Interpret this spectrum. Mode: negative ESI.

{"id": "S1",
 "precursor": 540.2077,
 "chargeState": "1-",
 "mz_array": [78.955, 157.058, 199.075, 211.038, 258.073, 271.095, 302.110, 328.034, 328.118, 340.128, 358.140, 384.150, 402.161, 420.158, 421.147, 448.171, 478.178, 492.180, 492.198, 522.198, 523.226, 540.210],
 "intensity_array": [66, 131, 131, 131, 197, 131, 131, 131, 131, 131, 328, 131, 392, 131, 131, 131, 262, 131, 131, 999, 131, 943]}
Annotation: Assigned ions: 522.198 C25H23F3N9O-, 478.178 C24H22F2N7O2-. Precursor ion composition C25H25F3N9O2-; no structure assigned. Retention time: 426 s.

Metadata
Species: Homo sapiens
Instrument: ABI Sciex 6600 TripleTOF
Preparation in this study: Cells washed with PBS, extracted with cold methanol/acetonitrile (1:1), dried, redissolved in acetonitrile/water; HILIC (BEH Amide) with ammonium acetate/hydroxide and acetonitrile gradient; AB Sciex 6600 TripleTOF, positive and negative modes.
Material: Cultured cells
Strain: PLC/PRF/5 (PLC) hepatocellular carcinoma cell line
Genotype: circLARP2 knockout
Sample: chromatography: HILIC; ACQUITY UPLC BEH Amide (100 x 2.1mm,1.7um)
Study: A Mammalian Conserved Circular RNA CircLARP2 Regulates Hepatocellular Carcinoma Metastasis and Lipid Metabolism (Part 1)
